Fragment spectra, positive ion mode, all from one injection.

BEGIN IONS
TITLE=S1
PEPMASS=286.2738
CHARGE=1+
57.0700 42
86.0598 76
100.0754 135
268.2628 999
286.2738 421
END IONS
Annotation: C17H36NO2+; most likely C17H35NO2 as [M+H]+. No structure assigned. Confidence 0.90. It comes off at 9.5 min.
Peaks:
  57.0700: C4H9+
  86.0598: C4H8NO+
  100.0754: C5H10NO+
  268.2628: C17H34NO+ (H2O lost)
  286.2738: C17H36NO2+ (precursor)

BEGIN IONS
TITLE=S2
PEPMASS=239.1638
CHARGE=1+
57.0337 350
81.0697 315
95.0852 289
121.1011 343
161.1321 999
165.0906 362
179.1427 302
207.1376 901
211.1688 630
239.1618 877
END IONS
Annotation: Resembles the [M+H]+ spectrum of Methyl jasmonate (CCC=CCC1C(=O)CCC1CC(=O)OC, m/z 225.1485); the precursor differs by +CH2. 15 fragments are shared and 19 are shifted. Likely C14H22O3, observed as [M+H]+. The link is tentative. It comes off at 9.6 min.
Peaks:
  57.0337: C3H5O+
  81.0697: C6H9+
  95.0852: C7H11+
  121.1011: C9H13+
  161.1321: C12H17+ (C2H6O3 lost)
  165.0906: C10H13O2+ (C4H10O lost)
  179.1427: C12H19O+ (C2H4O2 lost)
  207.1376: C13H19O2+ (CH4O lost)
  239.1618: C14H23O3+ (precursor)

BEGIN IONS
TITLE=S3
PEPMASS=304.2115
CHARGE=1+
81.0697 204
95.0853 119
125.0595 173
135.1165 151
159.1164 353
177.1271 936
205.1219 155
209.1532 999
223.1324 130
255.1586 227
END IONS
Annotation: Composition C15H30NO5+; not identified further. Confidence 1.00. It comes off at 9.5 min.
Peaks:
  81.0697: C6H9+
  95.0853: C7H11+
  125.0595: C7H9O2+
  135.1165: C10H15+
  159.1164: C12H15+
  177.1271: C12H17O+
  205.1219: C13H17O2+ (C2H13NO3 lost)
  209.1532: C13H21O2+ (C2H9NO3 lost)
  223.1324: C13H19O3+ (C2H11NO2 lost)
  255.1586: C14H23O4+ (CH7NO lost)

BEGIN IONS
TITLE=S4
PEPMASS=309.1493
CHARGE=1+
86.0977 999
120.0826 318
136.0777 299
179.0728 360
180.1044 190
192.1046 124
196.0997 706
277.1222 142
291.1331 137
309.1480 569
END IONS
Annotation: Unassigned. It comes off at 4.9 min.

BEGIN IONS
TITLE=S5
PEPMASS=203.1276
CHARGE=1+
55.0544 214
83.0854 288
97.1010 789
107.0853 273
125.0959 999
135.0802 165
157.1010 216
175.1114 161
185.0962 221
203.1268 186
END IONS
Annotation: Composition C10H19O4+; not identified further. May be an in-source fragment. Confidence 1.00. It comes off at 9.6 min.
Peaks:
  55.0544: C4H7+
  83.0854: C6H11+
  97.1010: C7H13+
  107.0853: C8H11+ (C2H8O4 lost)
  125.0959: C8H13O+ (C2H6O3 lost)
  135.0802: C9H11O+ (CH8O3 lost)
  203.1268: C10H19O4+ (precursor)

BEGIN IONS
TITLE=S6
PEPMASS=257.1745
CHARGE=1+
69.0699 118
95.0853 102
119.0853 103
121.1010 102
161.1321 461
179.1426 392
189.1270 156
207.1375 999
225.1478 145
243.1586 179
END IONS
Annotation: C14H25O4+; most likely C14H24O4 as [M+H]+. No structure assigned. Confidence 0.97. It comes off at 9.5 min.
Peaks:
  69.0699: C5H9+
  95.0853: C7H11+
  119.0853: C9H11+
  121.1010: C9H13+
  161.1321: C12H17+ (C2H8O4 lost)
  179.1426: C12H19O+ (C2H6O3 lost)
  189.1270: C13H17O+ (CH8O3 lost)
  207.1375: C13H19O2+ (CH6O2 lost)
  225.1478: C13H21O3+ (CH4O lost)
  243.1586: C13H23O4+ (CH2 lost)

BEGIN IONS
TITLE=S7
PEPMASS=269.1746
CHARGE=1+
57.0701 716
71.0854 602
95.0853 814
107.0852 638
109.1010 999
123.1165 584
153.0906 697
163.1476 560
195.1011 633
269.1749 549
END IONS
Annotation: Composition C15H25O4+; not identified further. Confidence 1.00. It comes off at 9.5 min.
Peaks:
  57.0701: C4H9+
  71.0854: C5H11+
  95.0853: C7H11+
  107.0852: C8H11+
  109.1010: C8H13+
  123.1165: C9H15+
  153.0906: C9H13O2+
  163.1476: C12H19+
  195.1011: C11H15O3+ (C4H10O lost)
  269.1749: C15H25O4+ (precursor)

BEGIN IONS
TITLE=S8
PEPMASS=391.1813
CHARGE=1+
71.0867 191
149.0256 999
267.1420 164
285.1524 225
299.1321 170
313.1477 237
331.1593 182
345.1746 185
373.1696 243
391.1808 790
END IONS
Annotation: Precursor ion composition C21H25F2N2O3+; no structure assigned. It comes off at 7.5 min.
Peaks:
  299.1321: C15H19F2NO3+•
  313.1477: C16H21F2NO3+•
  391.1808: C21H25F2N2O3+ (precursor)

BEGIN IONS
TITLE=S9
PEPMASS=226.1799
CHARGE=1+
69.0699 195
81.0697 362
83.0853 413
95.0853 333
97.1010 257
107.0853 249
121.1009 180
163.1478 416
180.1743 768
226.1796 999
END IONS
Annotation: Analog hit: FA 13:1;O2 | [M+H-H2O]+ | delta -0.9840 | +HN -O. (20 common, 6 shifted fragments) That gives C13H24NO2+. Likely change: O replaced by NH (such as acid to amide). The formula is firmer than the structure. It comes off at 9.5 min.
Peaks:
  69.0699: C5H9+
  81.0697: C6H9+
  83.0853: C6H11+
  95.0853: C7H11+
  97.1010: C7H13+
  107.0853: C8H11+
  121.1009: C9H13+
  163.1478: C12H19+ (CH5NO2 lost)
  180.1743: C12H22N+ (CH2O2 lost)
  226.1796: C13H24NO2+ (precursor)

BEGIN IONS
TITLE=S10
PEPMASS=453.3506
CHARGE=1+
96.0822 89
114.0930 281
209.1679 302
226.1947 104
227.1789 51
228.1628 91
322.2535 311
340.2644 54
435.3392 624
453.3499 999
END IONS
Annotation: Unknown. It comes off at 5.0 min.

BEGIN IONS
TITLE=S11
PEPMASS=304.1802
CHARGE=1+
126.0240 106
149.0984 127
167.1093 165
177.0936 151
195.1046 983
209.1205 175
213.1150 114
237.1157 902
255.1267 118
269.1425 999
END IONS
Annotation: No annotation. It comes off at 7.9 min.

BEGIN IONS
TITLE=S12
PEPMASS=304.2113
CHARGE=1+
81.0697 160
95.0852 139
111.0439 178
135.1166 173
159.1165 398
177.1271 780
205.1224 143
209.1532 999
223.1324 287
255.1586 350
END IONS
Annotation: Composition C15H30NO5+; not identified further. Confidence 1.00. It comes off at 9.6 min.
Peaks:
  81.0697: C6H9+
  95.0852: C7H11+
  111.0439: C6H7O2+
  135.1166: C10H15+
  159.1165: C12H15+
  177.1271: C12H17O+
  205.1224: C13H17O2+ (C2H13NO3 lost)
  209.1532: C13H21O2+ (C2H9NO3 lost)
  223.1324: C13H19O3+ (C2H11NO2 lost)
  255.1586: C14H23O4+ (CH7NO lost)

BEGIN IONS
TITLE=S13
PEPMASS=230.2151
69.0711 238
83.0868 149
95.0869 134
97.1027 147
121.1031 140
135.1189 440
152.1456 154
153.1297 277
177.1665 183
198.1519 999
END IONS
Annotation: Unknown. It comes off at 8.1 min.

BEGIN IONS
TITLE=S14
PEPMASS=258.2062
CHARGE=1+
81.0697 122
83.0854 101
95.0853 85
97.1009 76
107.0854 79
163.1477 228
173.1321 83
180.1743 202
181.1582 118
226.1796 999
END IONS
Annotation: Composition C14H28NO3+; not identified further. Likely class: Fatty Acyls. Confidence 1.00. It comes off at 9.5 min.
Peaks:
  81.0697: C6H9+
  83.0854: C6H11+
  95.0853: C7H11+
  97.1009: C7H13+
  107.0854: C8H11+
  163.1477: C12H19+ (C2H9NO3 lost)
  173.1321: C13H17+ (CH11NO3 lost)
  180.1743: C12H22N+ (C2H6O3 lost)
  181.1582: C12H21O+ (C2H7NO2 lost)
  226.1796: C13H24NO2+ (CH4O lost)

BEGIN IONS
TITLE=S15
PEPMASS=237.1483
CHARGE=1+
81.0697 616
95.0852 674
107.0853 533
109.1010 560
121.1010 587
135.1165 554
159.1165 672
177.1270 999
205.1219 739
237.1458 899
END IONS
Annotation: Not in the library, but it fragments like a known compound (CC1=C(CCC(C)CC(=O)O)C2(C)CCCC(C)(C)C2C(=O)C1) offset by -84.0939 = -C6H12. (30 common, 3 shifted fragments) Formula C14H20O3, [M+H]+. The formula is firmer than the structure. It comes off at 9.6 min.
Peaks:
  81.0697: C6H9+
  95.0852: C7H11+
  107.0853: C8H11+
  109.1010: C8H13+
  121.1010: C9H13+
  135.1165: C10H15+
  159.1165: C12H15+ (C2H6O3 lost)
  177.1270: C12H17O+ (C2H4O2 lost)
  237.1458: C14H21O3+ (precursor)

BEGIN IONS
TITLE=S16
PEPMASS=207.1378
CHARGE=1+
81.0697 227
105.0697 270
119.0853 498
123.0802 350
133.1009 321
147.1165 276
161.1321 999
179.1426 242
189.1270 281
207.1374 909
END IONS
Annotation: Composition C13H19O2+; not identified further. Confidence 1.00. It comes off at 9.5 min.
Peaks:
  81.0697: C6H9+
  105.0697: C8H9+
  119.0853: C9H11+ (C4H8O2 lost)
  123.0802: C8H11O+ (C5H8O lost)
  133.1009: C10H13+ (C3H6O2 lost)
  147.1165: C11H15+ (C2H4O2 lost)
  161.1321: C12H17+ (CH2O2 lost)
  179.1426: C12H19O+ (CO lost)
  189.1270: C13H17O+ (H2O lost)
  207.1374: C13H19O2+ (precursor)

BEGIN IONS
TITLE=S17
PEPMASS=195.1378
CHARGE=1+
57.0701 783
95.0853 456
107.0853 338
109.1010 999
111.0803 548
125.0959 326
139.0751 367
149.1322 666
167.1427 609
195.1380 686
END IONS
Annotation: Composition C12H19O2+; not identified further. Confidence 1.00. It comes off at 9.6 min.
Peaks:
  57.0701: C4H9+
  95.0853: C7H11+
  107.0853: C8H11+ (C4H8O2 lost)
  109.1010: C8H13+ (C4H6O2 lost)
  111.0803: C7H11O+ (C5H8O lost)
  125.0959: C8H13O+ (C4H6O lost)
  139.0751: C8H11O2+ (C4H8 lost)
  149.1322: C11H17+ (CH2O2 lost)
  167.1427: C11H19O+ (CO lost)
  195.1380: C12H19O2+ (precursor)

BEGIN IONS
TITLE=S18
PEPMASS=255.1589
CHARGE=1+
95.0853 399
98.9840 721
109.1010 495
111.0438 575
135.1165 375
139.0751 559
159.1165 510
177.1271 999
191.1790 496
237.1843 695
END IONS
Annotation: Composition C14H23O4+; not identified further. Confidence 0.91. It comes off at 9.6 min.
Peaks:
  95.0853: C7H11+
  109.1010: C8H13+
  111.0438: C6H7O2+
  135.1165: C10H15+
  139.0751: C8H11O2+
  159.1165: C12H15+ (C2H8O4 lost)
  177.1271: C12H17O+ (C2H6O3 lost)

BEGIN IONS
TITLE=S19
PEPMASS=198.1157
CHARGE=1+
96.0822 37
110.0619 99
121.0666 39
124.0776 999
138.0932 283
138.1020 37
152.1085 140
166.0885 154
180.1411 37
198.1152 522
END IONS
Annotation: No annotation. It comes off at 5.7 min.

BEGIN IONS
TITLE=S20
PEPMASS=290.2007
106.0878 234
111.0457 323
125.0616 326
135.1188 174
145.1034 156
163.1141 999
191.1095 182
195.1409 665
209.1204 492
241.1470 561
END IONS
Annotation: Not annotated. It comes off at 9.0 min.

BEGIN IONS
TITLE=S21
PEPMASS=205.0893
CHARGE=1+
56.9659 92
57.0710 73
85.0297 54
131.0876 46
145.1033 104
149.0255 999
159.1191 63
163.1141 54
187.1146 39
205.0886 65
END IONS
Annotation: Unassigned. It comes off at 8.6 min.

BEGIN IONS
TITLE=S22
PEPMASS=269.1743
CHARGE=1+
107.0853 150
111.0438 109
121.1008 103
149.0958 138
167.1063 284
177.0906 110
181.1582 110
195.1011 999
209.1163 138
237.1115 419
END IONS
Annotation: Composition C15H25O4+; not identified further. Confidence 0.99. It comes off at 9.4 min.
Peaks:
  107.0853: C8H11+
  111.0438: C6H7O2+
  121.1008: C9H13+
  149.0958: C10H13O+
  167.1063: C10H15O2+
  181.1582: C12H21O+ (C3H4O3 lost)
  195.1011: C11H15O3+ (C4H10O lost)
  209.1163: C12H17O3+ (C3H8O lost)

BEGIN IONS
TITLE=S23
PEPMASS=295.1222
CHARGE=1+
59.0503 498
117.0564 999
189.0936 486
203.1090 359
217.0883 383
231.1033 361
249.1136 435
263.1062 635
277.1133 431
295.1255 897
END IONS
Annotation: No annotation. It comes off at 5.1 min.

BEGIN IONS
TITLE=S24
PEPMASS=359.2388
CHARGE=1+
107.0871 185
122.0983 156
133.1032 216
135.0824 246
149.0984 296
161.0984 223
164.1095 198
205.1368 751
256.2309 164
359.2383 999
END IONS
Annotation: Unknown. It comes off at 6.0 min.

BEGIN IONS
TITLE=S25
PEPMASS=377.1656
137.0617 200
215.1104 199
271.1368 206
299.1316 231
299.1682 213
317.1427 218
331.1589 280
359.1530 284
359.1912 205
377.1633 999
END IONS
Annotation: Unassigned. It comes off at 8.0 min.

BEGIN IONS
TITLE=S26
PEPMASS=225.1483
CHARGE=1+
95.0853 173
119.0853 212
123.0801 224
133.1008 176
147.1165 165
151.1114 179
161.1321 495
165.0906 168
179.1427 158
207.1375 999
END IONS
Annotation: C13H21O3+; most likely C13H20O3 as [M+H]+. No structure assigned. Confidence 0.75. It comes off at 9.6 min.
Peaks:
  95.0853: C7H11+
  119.0853: C9H11+
  123.0801: C8H11O+
  133.1008: C10H13+ (C3H8O3 lost)
  147.1165: C11H15+ (C2H6O3 lost)
  151.1114: C10H15O+ (C3H6O2 lost)
  161.1321: C12H17+ (CH2O2 + H2O lost)
  165.0906: C10H13O2+ (C3H8O lost)
  179.1427: C12H19O+ (CH2O2 lost)
  207.1375: C13H19O2+ (H2O lost)

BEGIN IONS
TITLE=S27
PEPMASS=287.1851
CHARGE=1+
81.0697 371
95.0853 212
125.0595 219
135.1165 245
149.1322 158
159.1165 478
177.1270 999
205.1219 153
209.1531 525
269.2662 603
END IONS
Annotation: C15H27O5+; most likely C15H26O5 as [M+H]+. No structure assigned. Confidence 0.95. It comes off at 9.5 min.
Peaks:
  81.0697: C6H9+
  95.0853: C7H11+
  125.0595: C7H9O2+
  135.1165: C10H15+
  149.1322: C11H17+
  159.1165: C12H15+
  177.1270: C12H17O+
  205.1219: C13H17O2+ (C2H10O3 lost)
  209.1531: C13H21O2+ (C2H6O3 lost)

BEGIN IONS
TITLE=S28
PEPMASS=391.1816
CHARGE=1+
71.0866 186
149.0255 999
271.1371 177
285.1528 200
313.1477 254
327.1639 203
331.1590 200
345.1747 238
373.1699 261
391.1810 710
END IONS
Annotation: The ion is best explained as C21H25F2N2O3+. It comes off at 7.3 min.
Peaks:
  271.1371: C14H19F2NO2+•
  285.1528: C15H21F2NO2+•
  313.1477: C16H21F2NO3+•
  327.1639: C17H23F2NO3+•
  391.1810: C21H25F2N2O3+ (precursor)

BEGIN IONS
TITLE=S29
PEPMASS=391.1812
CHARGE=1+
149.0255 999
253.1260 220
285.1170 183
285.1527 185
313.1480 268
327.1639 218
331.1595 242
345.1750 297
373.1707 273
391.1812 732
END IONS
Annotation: Best formula C21H24F2N2O3 as [M+H]+; not identified further. It comes off at 7.1 min.
Peaks:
  285.1170: C14H17F2NO3+•
  285.1527: C15H21F2NO2+•
  313.1480: C16H21F2NO3+•
  327.1639: C17H23F2NO3+•
  373.1707: C21H23F2N2O2+ (H2O lost)
  391.1812: C21H25F2N2O3+ (precursor)

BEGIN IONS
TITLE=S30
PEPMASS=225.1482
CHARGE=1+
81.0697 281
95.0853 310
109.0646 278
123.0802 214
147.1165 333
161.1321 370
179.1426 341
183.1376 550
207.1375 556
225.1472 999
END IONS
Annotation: Composition C13H21O3+; not identified further. Confidence 1.00. It comes off at 9.6 min.
Peaks:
  81.0697: C6H9+
  95.0853: C7H11+
  109.0646: C7H9O+
  123.0802: C8H11O+
  147.1165: C11H15+ (C2H6O3 lost)
  161.1321: C12H17+ (CH2O2 + H2O lost)
  179.1426: C12H19O+ (CH2O2 lost)
  183.1376: C11H19O2+ (C2H2O lost)
  207.1375: C13H19O2+ (H2O lost)
  225.1472: C13H21O3+ (precursor)

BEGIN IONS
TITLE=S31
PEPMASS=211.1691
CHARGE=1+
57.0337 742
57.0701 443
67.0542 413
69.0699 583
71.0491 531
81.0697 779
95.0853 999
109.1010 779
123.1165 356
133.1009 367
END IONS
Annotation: Composition C13H23O2+; not identified further. Confidence 1.00. It comes off at 9.5 min.
Peaks:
  57.0337: C3H5O+
  57.0701: C4H9+
  67.0542: C5H7+
  69.0699: C5H9+
  71.0491: C4H7O+
  81.0697: C6H9+
  95.0853: C7H11+
  109.1010: C8H13+
  123.1165: C9H15+ (C4H8O2 lost)
  133.1009: C10H13+ (C3H10O2 lost)

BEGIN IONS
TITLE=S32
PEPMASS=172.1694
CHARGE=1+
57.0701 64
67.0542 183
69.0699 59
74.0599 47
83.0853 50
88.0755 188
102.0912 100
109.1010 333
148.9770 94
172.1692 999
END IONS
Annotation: C10H22NO+; most likely C10H21NO as [M+H]+. No structure assigned. Confidence 0.96. It comes off at 9.5 min.
Candidates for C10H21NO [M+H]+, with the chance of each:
  Decanamide, CCCCCCCCCC(N)=O 0.44
  something else 0.56
Peaks:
  57.0701: C4H9+
  67.0542: C5H7+
  69.0699: C5H9+
  74.0599: C3H8NO+ (C7H14 lost)
  83.0853: C6H11+ (C4H11NO lost)
  88.0755: C4H10NO+ (C6H12 lost)
  102.0912: C5H12NO+ (C5H10 lost)
  109.1010: C8H13+ (C2H9NO lost)
  172.1692: C10H22NO+ (precursor)

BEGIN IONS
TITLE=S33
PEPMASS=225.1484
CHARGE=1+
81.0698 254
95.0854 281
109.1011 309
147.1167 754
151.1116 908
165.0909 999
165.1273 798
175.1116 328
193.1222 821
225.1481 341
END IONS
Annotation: C13H21O3+; most likely C13H20O3 as [M+H]+. No structure assigned. Confidence 0.98. It comes off at 9.4 min.
Peaks:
  81.0698: C6H9+
  95.0854: C7H11+
  109.1011: C8H13+
  147.1167: C11H15+ (C2H6O3 lost)
  151.1116: C10H15O+ (C3H6O2 lost)
  165.0909: C10H13O2+ (C3H8O lost)
  165.1273: C11H17O+ (C2H4O2 lost)
  175.1116: C12H15O+ (CH6O2 lost)
  193.1222: C12H17O2+ (CH4O lost)
  225.1481: C13H21O3+ (precursor)

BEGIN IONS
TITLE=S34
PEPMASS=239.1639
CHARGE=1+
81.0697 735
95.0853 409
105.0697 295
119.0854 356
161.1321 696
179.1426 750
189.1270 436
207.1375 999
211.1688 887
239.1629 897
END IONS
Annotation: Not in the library, but it fragments like Methyl jasmonate (CCC=CCC1C(=O)CCC1CC(=O)OC) offset by +14.0157 = +CH2. (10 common, 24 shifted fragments) So [M+H]+ of C14H22O3. Treat the relationship as a lead only. It comes off at 9.5 min.
Peaks:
  81.0697: C6H9+
  95.0853: C7H11+
  105.0697: C8H9+
  119.0854: C9H11+
  161.1321: C12H17+ (C2H6O3 lost)
  179.1426: C12H19O+ (C2H4O2 lost)
  189.1270: C13H17O+ (CH6O2 lost)
  207.1375: C13H19O2+ (CH4O lost)
  239.1629: C14H23O3+ (precursor)

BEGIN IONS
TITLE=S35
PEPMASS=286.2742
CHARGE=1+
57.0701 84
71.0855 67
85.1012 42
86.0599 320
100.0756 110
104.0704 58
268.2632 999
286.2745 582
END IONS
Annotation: C17H36NO2+; most likely C17H35NO2 as [M+H]+. No structure assigned. Confidence 0.90. It comes off at 9.4 min.
Peaks:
  57.0701: C4H9+
  71.0855: C5H11+
  85.1012: C6H13+
  86.0599: C4H8NO+
  100.0756: C5H10NO+
  104.0704: C4H10NO2+
  268.2632: C17H34NO+ (H2O lost)
  286.2745: C17H36NO2+ (precursor)

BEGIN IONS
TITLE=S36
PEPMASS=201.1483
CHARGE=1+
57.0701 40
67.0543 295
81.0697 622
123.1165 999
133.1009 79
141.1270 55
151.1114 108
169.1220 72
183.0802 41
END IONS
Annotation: C11H21O3+; most likely C11H20O3 as [M+H]+. No structure assigned. Confidence 0.94. It comes off at 9.5 min.
Peaks:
  67.0543: C5H7+
  81.0697: C6H9+
  123.1165: C9H15+ (C2H6O3 lost)
  133.1009: C10H13+ (CH8O3 lost)
  141.1270: C9H17O+ (C2H4O2 lost)
  151.1114: C10H15O+ (CH6O2 lost)
  169.1220: C10H17O2+ (CH4O lost)

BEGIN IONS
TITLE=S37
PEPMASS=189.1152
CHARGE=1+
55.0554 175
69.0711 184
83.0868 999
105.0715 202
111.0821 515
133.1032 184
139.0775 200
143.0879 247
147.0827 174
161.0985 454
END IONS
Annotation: Unassigned. It comes off at 6.8 min.

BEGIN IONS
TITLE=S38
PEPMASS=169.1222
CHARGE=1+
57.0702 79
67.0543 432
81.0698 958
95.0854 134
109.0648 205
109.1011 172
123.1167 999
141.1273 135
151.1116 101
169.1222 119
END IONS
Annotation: Composition C10H17O2+; not identified further. Confidence 1.00. It comes off at 9.4 min.
Peaks:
  57.0702: C4H9+
  67.0543: C5H7+
  81.0698: C6H9+ (C4H8O2 lost)
  95.0854: C7H11+ (C3H6O2 lost)
  109.0648: C7H9O+ (C3H8O lost)
  109.1011: C8H13+ (C2H4O2 lost)
  123.1167: C9H15+ (CH2O2 lost)
  141.1273: C9H17O+ (CO lost)
  151.1116: C10H15O+ (H2O lost)
  169.1222: C10H17O2+ (precursor)

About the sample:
Source given for the study: environmental samples
Method: laboratory 16
Extract: PPL solid-phase extraction
Material: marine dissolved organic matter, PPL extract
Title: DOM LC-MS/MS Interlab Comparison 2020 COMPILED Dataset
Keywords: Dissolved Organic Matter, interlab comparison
